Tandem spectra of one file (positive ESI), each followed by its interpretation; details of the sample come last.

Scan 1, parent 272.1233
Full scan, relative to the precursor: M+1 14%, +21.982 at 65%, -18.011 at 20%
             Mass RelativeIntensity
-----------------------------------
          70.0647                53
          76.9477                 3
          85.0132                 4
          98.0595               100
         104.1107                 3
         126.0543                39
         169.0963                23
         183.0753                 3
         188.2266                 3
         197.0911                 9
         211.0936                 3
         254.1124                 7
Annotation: C11H18N3O5+; most likely C11H17N3O5 as [M+H]+. No structure assigned. Likely class: Carboxylic acids and derivatives. Retention 363 s. CE 35.
Structure candidates for C11H17N3O5 [M+H]+, most likely first: CC(NC(=O)C1CCCN1C=O)C(=O)NCC(=O)O (in silico) 0.21; something else 0.79
Peak formulas, by exact mass: 254.1124 = C11H16N3O4+ (H2O lost); 197.0911 = C9H13N2O3+ (C2H5NO2 lost); 169.0963 = C8H13N2O2+ (C3H5NO3 lost); 126.0543 = C6H8NO2+ (C5H10N2O3 lost); 98.0595 = C5H8NO+ (C6H10N2O4 lost); 70.0647 = C4H8N+

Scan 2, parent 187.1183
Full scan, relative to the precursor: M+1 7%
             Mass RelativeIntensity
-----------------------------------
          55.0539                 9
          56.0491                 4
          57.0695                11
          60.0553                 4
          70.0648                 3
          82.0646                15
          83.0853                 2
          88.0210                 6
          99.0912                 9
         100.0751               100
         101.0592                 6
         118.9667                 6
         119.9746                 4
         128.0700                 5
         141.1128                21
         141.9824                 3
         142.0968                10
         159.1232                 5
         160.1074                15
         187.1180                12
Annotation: The ion is C7H15N4O2+. Retention 356 s. CE 35.
Peak formulas, by exact mass: 187.1180 = C7H15N4O2+ (precursor); 160.1074 = C6H14N3O2+ (HCN lost); 159.1232 = C6H15N4O+ (CO lost); 142.0968 = C6H12N3O+ (CH3NO lost); 141.1128 = C6H13N4+ (CH2O2 lost); 128.0700 = C6H10NO2+ (CH5N3 lost); 101.0592 = C5H9O2+ (C2H6N4 lost); 100.0751 = C5H10NO+ (C2H5N3O lost); 99.0912 = C5H11N2+ (C2H4N2O2 lost); 82.0646 = C5H8N+ (C2H7N3O2 lost); 57.0695 = C4H9+ (C3H6N4O2 lost); 56.0491 = C3H6N+ (C4H9N3O2 lost); 55.0539 = C4H7+ (C3H8N4O2 lost)

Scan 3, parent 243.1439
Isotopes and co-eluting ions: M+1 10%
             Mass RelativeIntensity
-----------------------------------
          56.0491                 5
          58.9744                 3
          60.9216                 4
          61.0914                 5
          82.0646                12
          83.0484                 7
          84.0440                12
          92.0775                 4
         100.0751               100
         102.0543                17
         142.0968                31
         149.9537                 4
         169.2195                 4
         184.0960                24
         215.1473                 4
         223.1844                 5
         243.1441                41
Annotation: C10H19N4O3+; most likely C10H18N4O3 as [M+H]+. No structure assigned. Retention 378 s. CE 35.
Structure candidates for C10H18N4O3 [M+H]+, most likely first: NC(N)=NCCCCC(=O)NC1CCOC1=O (in silico) 0.13; something else 0.87
Peak formulas, by exact mass: 243.1441 = C10H19N4O3+ (precursor); 184.0960 = C9H14NO3+ (CH5N3 lost); 142.0968 = C6H12N3O+ (C4H7NO2 lost); 102.0543 = C4H8NO2+ (C6H11N3O lost); 100.0751 = C5H10NO+ (C5H9N3O2 lost); 84.0440 = C4H6NO+ (C6H13N3O2 lost); 83.0484 = C5H7O+ (C5H12N4O2 lost); 82.0646 = C5H8N+ (C5H11N3O3 lost); 56.0491 = C3H6N+ (C7H13N3O3 lost)

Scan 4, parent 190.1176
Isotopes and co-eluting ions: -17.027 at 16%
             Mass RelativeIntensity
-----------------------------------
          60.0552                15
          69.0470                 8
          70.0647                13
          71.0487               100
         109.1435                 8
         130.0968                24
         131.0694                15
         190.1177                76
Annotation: C7H16N3O3+; most likely C7H15N3O3 as [M+H]+. No structure assigned. Retention 345 s. CE 35.
Structure candidates for C7H15N3O3 [M+H]+, most likely first: COC(=O)C(O)CCCNC(=N)N (in silico) 0.15; CC(=O)OC(CO)CCNC(=N)N (in silico) 0.03; something else 0.82
Peak formulas, by exact mass: 190.1177 = C7H16N3O3+ (precursor); 131.0694 = C6H11O3+ (CH5N3 lost); 130.0968 = C5H12N3O+ (C2H4O2 lost); 71.0487 = C4H7O+ (C3H9N3O2 lost); 70.0647 = C4H8N+ (C3H8N2O3 lost)

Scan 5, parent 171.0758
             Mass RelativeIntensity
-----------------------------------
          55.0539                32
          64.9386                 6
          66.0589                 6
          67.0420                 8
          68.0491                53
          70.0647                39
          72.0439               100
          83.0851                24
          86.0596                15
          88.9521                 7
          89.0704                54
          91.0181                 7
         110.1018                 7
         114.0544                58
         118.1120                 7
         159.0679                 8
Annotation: The ion is C7H11N2O3+. Retention 401 s. CE 35.
Peak formulas, by exact mass: 114.0544 = C5H8NO2+ (C2H3NO lost); 89.0704 = C3H9N2O+ (C4H2O2 lost); 86.0596 = C4H8NO+ (C3H3NO2 lost); 83.0851 = C6H11+ (CN2O3 lost); 72.0439 = C3H6NO+ (C4H5NO2 lost); 70.0647 = C4H8N+ (C3H3NO3 lost); 68.0491 = C4H6N+ (C3H5NO3 lost); 55.0539 = C4H7+ (C3H4N2O3 lost)

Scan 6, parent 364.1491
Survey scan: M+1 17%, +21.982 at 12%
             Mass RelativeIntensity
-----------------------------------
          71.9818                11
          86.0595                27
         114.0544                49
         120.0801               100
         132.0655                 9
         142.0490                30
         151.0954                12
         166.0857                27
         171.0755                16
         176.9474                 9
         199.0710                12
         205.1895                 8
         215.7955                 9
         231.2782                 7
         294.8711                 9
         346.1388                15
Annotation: C17H22N3O6+; most likely C17H21N3O6 as [M+H]+. No structure assigned. Retention 360 s. CE 35.
Structure candidates for C17H21N3O6 [M+H]+, most likely first: O=CN1CC(O)CC1C(=O)NCC(=O)NC(Cc1ccccc1)C(=O)O (in silico) 0.19; something else 0.81
Peak formulas, by exact mass: 346.1388 = C17H20N3O5+ (H2O lost); 199.0710 = C8H11N2O4+ (C9H11NO2 lost); 171.0755 = C7H11N2O3+ (C10H11NO3 lost); 166.0857 = C9H12NO2+ (C8H10N2O4 lost); 151.0954 = C6H15O4+; 142.0490 = C6H8NO3+; 132.0655 = C5H10NO3+; 120.0801 = C8H10N+; 114.0544 = C5H8NO2+; 86.0595 = C4H8NO+

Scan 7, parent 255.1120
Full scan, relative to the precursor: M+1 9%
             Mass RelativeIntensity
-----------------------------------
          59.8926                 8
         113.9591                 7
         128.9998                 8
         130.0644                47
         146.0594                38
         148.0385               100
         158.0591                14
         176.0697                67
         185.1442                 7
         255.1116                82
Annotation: The ion is C15H15N2O2+. Retention 304 s. CE 35.
Structure candidates for C15H15N2O2 [M]+, most likely first: O=C1Nc2ccccc2C1(O)CC[n+]1ccccc1 (in silico) 0.12; something else 0.88
Peak formulas, by exact mass: 255.1116 = C15H15N2O2+ (precursor); 176.0697 = C10H10NO2+ (C5H5N lost); 158.0591 = C10H8NO+ (C5H7NO lost); 148.0385 = C8H6NO2+ (C7H9N lost); 146.0594 = C9H8NO+ (C6H7NO lost); 130.0644 = C9H8N+ (C6H7NO2 lost)

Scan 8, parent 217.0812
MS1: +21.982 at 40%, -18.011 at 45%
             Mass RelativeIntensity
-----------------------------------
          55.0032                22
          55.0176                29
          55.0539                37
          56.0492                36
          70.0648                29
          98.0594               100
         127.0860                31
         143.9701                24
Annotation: The ion is C8H13N2O5+. Likely class: Carboxylic acids and derivatives. Retention 335 s. CE 35.
Peak formulas, by exact mass: 127.0860 = C6H11N2O+ (C2H2O4 lost); 98.0594 = C5H8NO+ (C3H5NO4 lost); 70.0648 = C4H8N+ (C4H5NO5 lost); 56.0492 = C3H6N+ (C5H7NO5 lost); 55.0539 = C4H7+ (C4H6N2O5 lost); 55.0176 = C3H3O+ (C5H10N2O4 lost)

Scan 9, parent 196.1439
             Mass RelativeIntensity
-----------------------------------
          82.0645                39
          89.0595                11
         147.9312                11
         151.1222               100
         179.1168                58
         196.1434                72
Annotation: C10H18N3O+; most likely C10H17N3O as [M+H]+. No structure assigned. Retention 341 s. CE 35.
Structure candidates for C10H17N3O [M+H]+, most likely first: 1-(4-cyanobutyl)pyrrolidine-2-carboxamide, N#CCCCCN1CCCC1C(N)=O 0.12; something else 0.88
Peak formulas, by exact mass: 196.1434 = C10H18N3O+ (precursor); 179.1168 = C10H15N2O+ (NH3 lost); 151.1222 = C9H15N2+ (CH3NO lost); 82.0645 = C5H8N+ (C5H10N2O lost)

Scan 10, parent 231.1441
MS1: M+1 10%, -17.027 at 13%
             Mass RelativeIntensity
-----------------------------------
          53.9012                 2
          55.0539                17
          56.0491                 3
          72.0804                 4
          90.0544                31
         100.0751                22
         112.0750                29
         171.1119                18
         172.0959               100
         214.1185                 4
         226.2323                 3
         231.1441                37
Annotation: C9H19N4O3+; most likely C9H18N4O3 as [M+H]+. No structure assigned. Likely class: Carboxylic acids and derivatives. Retention 347 s. CE 35.
Structure candidates for C9H18N4O3 [M+H]+, most likely first: COC(=O)CNC(=O)CCCCN=C(N)N (in silico) 0.09; NC(N)=NCCCCC(=O)NCCC(=O)O (in silico) 0.08; something else 0.83
Peak formulas, by exact mass: 231.1441 = C9H19N4O3+ (precursor); 172.0959 = C8H14NO3+ (CH5N3 lost); 171.1119 = C8H15N2O2+ (CH4N2O lost); 112.0750 = C6H10NO+ (C3H9N3O2 lost); 100.0751 = C5H10NO+ (C4H9N3O2 lost); 90.0544 = C3H8NO2+ (C6H11N3O lost); 55.0539 = C4H7+ (C5H12N4O3 lost)

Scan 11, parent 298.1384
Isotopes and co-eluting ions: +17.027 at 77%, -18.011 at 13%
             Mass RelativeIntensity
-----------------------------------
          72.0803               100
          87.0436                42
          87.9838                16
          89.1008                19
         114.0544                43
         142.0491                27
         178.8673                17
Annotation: The ion is C13H20N3O5+. Retention 324 s. CE 35.
Peak formulas, by exact mass: 142.0491 = C6H8NO3+ (C7H12N2O2 lost); 114.0544 = C5H8NO2+ (C8H12N2O3 lost); 87.0436 = C4H7O2+; 72.0803 = C4H10N+

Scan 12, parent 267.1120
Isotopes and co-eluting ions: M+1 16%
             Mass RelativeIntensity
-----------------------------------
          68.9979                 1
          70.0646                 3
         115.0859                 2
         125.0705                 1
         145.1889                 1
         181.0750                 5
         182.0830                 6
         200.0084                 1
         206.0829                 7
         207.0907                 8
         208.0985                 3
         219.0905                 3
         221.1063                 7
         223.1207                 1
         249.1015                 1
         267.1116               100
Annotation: C16H15N2O2+; most likely C16H14N2O2 as [M+H]+. No structure assigned. Retention 312 s. CE 35.
Peak formulas, by exact mass: 267.1116 = C16H15N2O2+ (precursor); 249.1015 = C16H13N2O+ (H2O lost); 221.1063 = C15H13N2+ (CH2O2 lost); 219.0905 = C15H11N2+ (CH4O2 lost); 208.0985 = C14H12N2+•; 207.0907 = C14H11N2+ (C2H4O2 lost); 206.0829 = C14H10N2+•; 182.0830 = C12H10N2+•; 181.0750 = C12H9N2+ (C4H6O2 lost); 125.0705 = C6H9N2O+ (C10H6O lost); 70.0646 = C4H8N+ (C12H7NO2 lost)

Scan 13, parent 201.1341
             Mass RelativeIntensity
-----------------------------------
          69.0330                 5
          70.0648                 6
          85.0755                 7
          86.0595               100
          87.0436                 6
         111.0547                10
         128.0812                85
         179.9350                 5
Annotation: The ion is C8H17N4O2+. Retention 322 s. CE 35.
Peak formulas, by exact mass: 128.0812 = C5H10N3O+ (C3H7NO lost); 111.0547 = C5H7N2O+ (C3H10N2O lost); 87.0436 = C4H7O2+ (C4H10N4 lost); 86.0595 = C4H8NO+ (C4H9N3O lost); 85.0755 = C4H9N2+ (C4H8N2O2 lost); 70.0648 = C4H8N+ (C4H9N3O2 lost); 69.0330 = C4H5O+ (C4H12N4O lost)

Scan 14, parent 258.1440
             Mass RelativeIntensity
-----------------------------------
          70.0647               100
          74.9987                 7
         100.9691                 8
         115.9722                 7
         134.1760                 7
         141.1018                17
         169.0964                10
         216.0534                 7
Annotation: C11H20N3O4+; most likely C11H19N3O4 as [M+H]+. No structure assigned. Likely class: Carboxylic acids and derivatives. Retention 379 s. CE 35.
Structure candidates for C11H19N3O4 [M+H]+, most likely first: Pro-Ala-Ala, CC(NC(=O)C(C)NC(=O)C1CCCN1)C(=O)O 0.46; something else 0.54
Peak formulas, by exact mass: 169.0964 = C8H13N2O2+ (C3H7NO2 lost); 141.1018 = C7H13N2O+ (C4H7NO3 lost); 70.0647 = C4H8N+ (C7H12N2O4 lost)

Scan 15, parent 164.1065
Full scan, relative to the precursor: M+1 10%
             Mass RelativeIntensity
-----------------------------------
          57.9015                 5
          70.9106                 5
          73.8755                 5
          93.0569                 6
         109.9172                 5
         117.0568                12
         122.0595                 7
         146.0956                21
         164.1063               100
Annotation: The ion is C10H14NO+. Retention 322 s. CE 35.
Structure candidates for C10H13NO [M+H]+, most likely first: CC(=O)c1cc(C(C)C)ccn1 0.07; OC1CCCc2ccncc2C1 (in silico) 0.05; something else 0.88
Peak formulas, by exact mass: 164.1063 = C10H14NO+ (precursor); 146.0956 = C10H12N+ (H2O lost); 122.0595 = C7H8NO+ (C3H6 lost); 117.0568 = C8H7N+•; 93.0569 = C6H7N+•

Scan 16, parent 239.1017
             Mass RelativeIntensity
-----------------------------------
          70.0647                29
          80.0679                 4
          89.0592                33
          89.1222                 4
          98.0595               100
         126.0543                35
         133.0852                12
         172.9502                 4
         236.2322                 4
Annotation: The ion is C11H15N2O4+. Likely class: Carboxylic acids and derivatives. Retention 371 s. CE 35.
Structure candidates for C11H14N2O4 [M+H]+, most likely first: 2-[[2-(2-oxopyrrolidin-1-yl)acetyl]amino]pent-4-ynoic acid, C#CCC(NC(=O)CN1CCCC1=O)C(=O)O 0.37; C#CCN(CC(=O)O)C(=O)CN1CCCC1=O 0.13; Dietziamide C, CC1NC(=O)C(CC2=C(O)C(C)NC2=O)=C1O 0.03; something else 0.47
Peak formulas, by exact mass: 126.0543 = C6H8NO2+ (C5H7NO2 lost); 98.0595 = C5H8NO+ (C6H7NO3 lost); 89.0592 = C4H9O2+ (C7H6N2O2 lost); 70.0647 = C4H8N+ (C7H7NO4 lost)

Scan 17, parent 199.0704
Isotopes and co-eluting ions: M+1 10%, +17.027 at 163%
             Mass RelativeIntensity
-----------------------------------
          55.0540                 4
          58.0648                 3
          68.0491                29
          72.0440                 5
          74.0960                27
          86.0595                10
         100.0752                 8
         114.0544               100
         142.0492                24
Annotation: The ion is C8H11N2O4+. Retention 400 s. CE 35.
Peak formulas, by exact mass: 142.0492 = C6H8NO3+ (C2H3NO lost); 114.0544 = C5H8NO2+ (C3H3NO2 lost); 100.0752 = C5H10NO+ (C3HNO3 lost); 86.0595 = C4H8NO+ (C4H3NO3 lost); 72.0440 = C3H6NO+ (C5H5NO3 lost); 68.0491 = C4H6N+ (C4H5NO4 lost); 55.0540 = C4H7+ (C4H4N2O4 lost)

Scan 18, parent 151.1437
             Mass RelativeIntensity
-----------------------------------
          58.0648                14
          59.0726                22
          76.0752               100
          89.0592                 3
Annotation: The ion is C6H19N2O2+. Likely class: Organonitrogen compounds. Retention 314 s. CE 35.
Peak formulas, by exact mass: 76.0752 = C3H10NO+ (C3H9NO lost); 58.0648 = C3H8N+ (C3H11NO2 lost)

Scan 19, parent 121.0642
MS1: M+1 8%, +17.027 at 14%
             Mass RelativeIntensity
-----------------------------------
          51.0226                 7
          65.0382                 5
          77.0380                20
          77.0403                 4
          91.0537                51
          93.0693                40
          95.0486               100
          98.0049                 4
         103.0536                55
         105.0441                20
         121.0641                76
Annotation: The ion is C8H9O+. Retention 324 s. CE 35.
Peak formulas, by exact mass: 121.0641 = C8H9O+ (precursor); 103.0536 = C8H7+ (H2O lost); 95.0486 = C6H7O+ (C2H2 lost); 93.0693 = C7H9+ (CO lost); 91.0537 = C7H7+ (CH2O lost); 77.0380 = C6H5+ (C2H4O lost); 65.0382 = C5H5+ (C3H4O lost); 51.0226 = C4H3+ (C4H6O lost)

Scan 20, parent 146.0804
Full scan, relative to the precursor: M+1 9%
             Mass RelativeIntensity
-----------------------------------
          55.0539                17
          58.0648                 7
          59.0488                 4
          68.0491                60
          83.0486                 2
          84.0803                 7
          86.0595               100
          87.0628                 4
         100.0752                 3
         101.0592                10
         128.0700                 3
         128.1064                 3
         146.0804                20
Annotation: C6H12NO3+; most likely C6H11NO3 as [M+H]+. No structure assigned. Retention 349 s. CE 35.
Structure candidates for C6H11NO3 [M+H]+, most likely first: COC(=O)C1CC(O)CN1 0.43; something else 0.57
Peak formulas, by exact mass: 146.0804 = C6H12NO3+ (precursor); 101.0592 = C5H9O2+ (CH3NO lost); 86.0595 = C4H8NO+ (C2H4O2 lost); 84.0803 = C5H10N+ (CH2O3 lost); 68.0491 = C4H6N+ (C2H6O3 lost); 58.0648 = C3H8N+ (C3H4O3 lost); 55.0539 = C4H7+ (C2H5NO3 lost)

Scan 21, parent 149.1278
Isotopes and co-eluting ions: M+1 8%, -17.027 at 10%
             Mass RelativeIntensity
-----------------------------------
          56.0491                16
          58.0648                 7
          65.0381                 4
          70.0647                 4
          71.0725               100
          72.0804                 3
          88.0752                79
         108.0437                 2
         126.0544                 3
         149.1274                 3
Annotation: The ion is C6H17N2O2+. Retention 373 s. CE 35.
Peak formulas, by exact mass: 149.1274 = C6H17N2O2+ (precursor); 88.0752 = C4H10NO+ (C2H7NO lost); 70.0647 = C4H8N+ (C2H9NO2 lost); 58.0648 = C3H8N+ (C3H9NO2 lost); 56.0491 = C3H6N+ (C3H11NO2 lost)

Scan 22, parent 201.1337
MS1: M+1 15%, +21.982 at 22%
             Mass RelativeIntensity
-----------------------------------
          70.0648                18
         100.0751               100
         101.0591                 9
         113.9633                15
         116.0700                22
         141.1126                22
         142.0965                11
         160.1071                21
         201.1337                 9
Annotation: The ion is C8H17N4O2+. Retention 360 s. CE 35.
Peak formulas, by exact mass: 201.1337 = C8H17N4O2+ (precursor); 160.1071 = C6H14N3O2+ (C2H3N lost); 142.0965 = C6H12N3O+ (C2H5NO lost); 141.1126 = C6H13N4+ (C2H4O2 lost); 116.0700 = C5H10NO2+ (C3H7N3 lost); 101.0591 = C5H9O2+ (C3H8N4 lost); 100.0751 = C5H10NO+ (C3H7N3O lost); 70.0648 = C4H8N+ (C4H9N3O2 lost)

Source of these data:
Species: Homo sapiens
Instrument: Obitrap ID-X Tribrid
Material: tibial bone
Method: HILIC, positive ESI, metabolomics
Decomposition stage: Skeletonised
Time: 790 days post-mortem
Clinical group: deceased body donor
Study: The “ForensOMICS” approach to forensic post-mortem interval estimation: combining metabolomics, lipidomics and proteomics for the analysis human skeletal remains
